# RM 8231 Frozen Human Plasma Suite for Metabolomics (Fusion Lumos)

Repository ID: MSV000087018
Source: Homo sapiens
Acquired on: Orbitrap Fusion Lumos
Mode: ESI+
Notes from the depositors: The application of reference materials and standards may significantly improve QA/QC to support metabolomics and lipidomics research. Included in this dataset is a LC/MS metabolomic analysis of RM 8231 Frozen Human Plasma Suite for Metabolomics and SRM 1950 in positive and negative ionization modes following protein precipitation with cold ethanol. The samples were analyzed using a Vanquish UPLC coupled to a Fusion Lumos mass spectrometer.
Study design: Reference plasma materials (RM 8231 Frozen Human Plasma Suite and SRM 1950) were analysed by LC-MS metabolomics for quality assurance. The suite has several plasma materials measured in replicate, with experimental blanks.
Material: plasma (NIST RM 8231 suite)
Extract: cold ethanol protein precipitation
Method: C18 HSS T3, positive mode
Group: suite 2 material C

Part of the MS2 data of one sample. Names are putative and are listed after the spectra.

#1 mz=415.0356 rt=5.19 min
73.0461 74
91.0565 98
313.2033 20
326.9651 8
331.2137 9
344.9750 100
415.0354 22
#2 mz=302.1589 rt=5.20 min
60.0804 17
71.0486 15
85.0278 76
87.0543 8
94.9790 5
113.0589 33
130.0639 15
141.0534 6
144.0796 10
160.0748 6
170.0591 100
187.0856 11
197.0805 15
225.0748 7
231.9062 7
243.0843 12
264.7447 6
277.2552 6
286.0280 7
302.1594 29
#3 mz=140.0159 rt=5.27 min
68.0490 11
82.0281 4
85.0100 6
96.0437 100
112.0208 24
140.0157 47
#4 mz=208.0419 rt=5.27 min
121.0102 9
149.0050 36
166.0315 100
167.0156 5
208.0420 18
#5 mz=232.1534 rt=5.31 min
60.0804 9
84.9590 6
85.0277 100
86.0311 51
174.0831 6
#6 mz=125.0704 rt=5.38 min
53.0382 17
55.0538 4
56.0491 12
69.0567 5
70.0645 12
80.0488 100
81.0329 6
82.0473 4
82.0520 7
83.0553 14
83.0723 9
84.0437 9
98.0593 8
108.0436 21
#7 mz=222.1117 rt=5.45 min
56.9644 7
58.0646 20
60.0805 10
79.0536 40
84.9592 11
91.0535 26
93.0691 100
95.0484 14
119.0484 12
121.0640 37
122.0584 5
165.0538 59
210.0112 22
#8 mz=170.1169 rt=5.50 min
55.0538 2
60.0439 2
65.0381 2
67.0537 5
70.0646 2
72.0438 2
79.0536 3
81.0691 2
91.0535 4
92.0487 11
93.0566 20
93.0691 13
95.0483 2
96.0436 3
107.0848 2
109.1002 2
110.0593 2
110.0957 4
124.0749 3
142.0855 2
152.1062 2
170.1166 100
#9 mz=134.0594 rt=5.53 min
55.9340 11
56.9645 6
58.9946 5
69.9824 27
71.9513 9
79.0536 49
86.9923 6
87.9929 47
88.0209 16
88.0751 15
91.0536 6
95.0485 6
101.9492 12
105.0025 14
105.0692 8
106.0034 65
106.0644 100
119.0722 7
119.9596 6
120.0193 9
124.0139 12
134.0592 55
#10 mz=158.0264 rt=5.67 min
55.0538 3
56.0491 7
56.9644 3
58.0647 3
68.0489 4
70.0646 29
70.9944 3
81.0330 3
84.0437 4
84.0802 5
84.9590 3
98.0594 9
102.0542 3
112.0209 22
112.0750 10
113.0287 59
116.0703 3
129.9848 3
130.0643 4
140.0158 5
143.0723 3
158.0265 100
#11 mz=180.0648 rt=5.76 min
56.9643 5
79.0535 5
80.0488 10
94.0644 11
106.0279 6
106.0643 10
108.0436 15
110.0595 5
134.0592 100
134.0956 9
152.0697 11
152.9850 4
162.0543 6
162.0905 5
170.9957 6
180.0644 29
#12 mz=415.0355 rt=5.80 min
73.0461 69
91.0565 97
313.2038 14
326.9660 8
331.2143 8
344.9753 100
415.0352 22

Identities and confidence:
1 (415.0356): No annotation.
2 (302.1589): Level 3: CAR 7:2;O2 | C14H23NO6 | [M+H]+.
Peaks:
60.0804 C3H10N+
71.0486 C4H7O+
85.0278 C4H5O2+
113.0589 C6H9O2+ loss of C8H15NO4
130.0639 C9H8N+ loss of C5H16O6
141.0534 C7H9O3+ loss of C7H15NO3
144.0796 C10H10N+ loss of C4H14O6
160.0748 C10H10NO+ loss of C4H14O5
170.0591 C11H8NO+ loss of C3H16O5
225.0748 C11H13O5+ loss of C3H11NO
243.0843 C11H15O6+ loss of C3H9N
302.1594 precursor
3 (140.0159): Composition C6H6NOS+; not identified further.
Peaks:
68.0490 C4H6N+ loss of C2OS
82.0281 C4H4NO+ loss of C2H2S
85.0100 C4H5S+ loss of C2HNO
96.0437 C5H6NO+ loss of CS
112.0208 C5H6NS+ loss of CO
140.0157 precursor
4 (208.0419): C10H10NO2S+; most likely C10H9NO2S as [M+H]+. No structure assigned.
Peaks:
121.0102 C7H5S+ loss of C3H5NO2
149.0050 C8H5OS+ loss of C2H5NO
166.0315 C8H8NOS+ loss of C2H2O
167.0156 C8H7O2S+ loss of C2H3N
208.0420 precursor
Possible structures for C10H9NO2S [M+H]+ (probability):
14% N-(3-hydroxy-1-benzothiophen-5-yl)acetamide, CC(=O)Nc1ccc2scc(O)c2c1
86% none of these
5 (232.1534): Lipid: CAR 4:0 (C11H21NO4, [M+H]+).
Peaks:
60.0804 C3H10N+ loss of C8H12O4
85.0277 C4H5O2+ loss of C7H17NO2
6 (125.0704): C6H9N2O+; most likely C6H8N2O as [M+H]+. No structure assigned.
Peaks:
53.0382 C4H5+ loss of C2H4N2O
55.0538 C4H7+ loss of C2H2N2O
56.0491 C3H6N+ loss of C3H3NO
70.0645 C4H8N+ loss of C2HNO
80.0488 C5H6N+ loss of CH3NO
81.0329 C5H5O+ loss of CH4N2
84.0437 C4H6NO+ loss of C2H3N
98.0593 C5H8NO+ loss of HCN
108.0436 C6H6NO+ loss of NH3
7 (222.1117): Composition C12H16NO3+; not identified further.
Peaks:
58.0646 C3H8N+ loss of C9H8O3
60.0805 C3H10N+ loss of C9H6O3
79.0536 C6H7+ loss of C6H9NO3
91.0535 C7H7+ loss of C5H9NO3
93.0691 C7H9+ loss of C5H7NO3
95.0484 C6H7O+ loss of C6H9NO2
119.0484 C8H7O+ loss of C4H9NO2
121.0640 C8H9O+ loss of C4H7NO2
122.0584 C7H8NO+ loss of C5H8O2
165.0538 C9H9O3+ loss of C3H7N
Possible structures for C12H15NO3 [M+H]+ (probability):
11% hydrocotarnine, COc1c2c(cc3c1OCO3)CCN(C)C2
89% none of these
8 (170.1169): Composition C9H16NO2+; not identified further.
Peaks:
55.0538 C4H7+ loss of C5H9NO2
60.0439 C2H6NO+ loss of C7H10O
65.0381 C5H5+ loss of C4H11NO2
67.0537 C5H7+ loss of C4H9NO2
70.0646 C4H8N+ loss of C5H8O2
72.0438 C3H6NO+ loss of C6H10O
79.0536 C6H7+ loss of C3H9NO2
81.0691 C6H9+ loss of C3H7NO2
91.0535 C7H7+ loss of C2H9NO2
92.0487 C6H6N+ loss of C3H10O2
93.0566 C6H7N+•
93.0691 C7H9+ loss of C2H7NO2
95.0483 C6H7O+ loss of C3H9NO
96.0436 C5H6NO+ loss of C4H10O
107.0848 C8H11+ loss of CH5NO2
109.1002 C8H13+ loss of CH3NO2
110.0593 C6H8NO+ loss of C3H8O
110.0957 C7H12N+ loss of C2H4O2
124.0749 C7H10NO+ loss of C2H6O
142.0855 C7H12NO2+ loss of C2H4
152.1062 C9H14NO+ loss of H2O
170.1166 precursor
9 (134.0594): Composition C8H8NO+; not identified further. This ion alone may not settle the call.
Peaks:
79.0536 C6H7+ loss of C2HNO
91.0536 C7H7+ loss of HNCO
95.0485 C6H7O+ loss of C2HN
106.0644 C7H8N+ loss of CO
134.0592 precursor
10 (158.0264): C6H8NO2S+; most likely C6H7NO2S as [M+H]+. No structure assigned.
Peaks:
55.0538 C4H7+ loss of C2HNO2S
56.0491 C3H6N+ loss of C3H2O2S
58.0647 C3H8N+ loss of C3O2S
68.0489 C4H6N+ loss of C2H2O2S
70.0646 C4H8N+ loss of C2O2S
70.9944 C3H3S+ loss of C3H5NO2
81.0330 C5H5O+ loss of CH3NOS
84.0437 C4H6NO+ loss of C2H2OS
98.0594 C5H8NO+ loss of COS
112.0209 C5H6NS+ loss of CH2O2
140.0158 C6H6NOS+ loss of H2O
158.0265 precursor
Possible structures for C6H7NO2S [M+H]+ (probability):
41% Cc1ncsc1CC(=O)O
59% none of these
11 (180.0648): Composition C9H10NO3+; not identified further.
Peaks:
79.0535 C6H7+ loss of C3H3NO3
80.0488 C5H6N+ loss of C4H4O3
94.0644 C6H8N+ loss of C3H2O3
106.0279 C6H4NO+ loss of C3H6O2
106.0643 C7H8N+ loss of C2H2O3
108.0436 C6H6NO+ loss of C3H4O2
110.0595 C6H8NO+ loss of C3H2O2
134.0592 C8H8NO+ loss of CH2O2
152.0697 C8H10NO2+ loss of CO
162.0543 C9H8NO2+ loss of H2O
180.0644 precursor
Possible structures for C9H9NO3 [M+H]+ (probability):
26% CC1C(=O)OCc2ccc(C=O)n21
74% none of these
12 (415.0355): Not annotated.
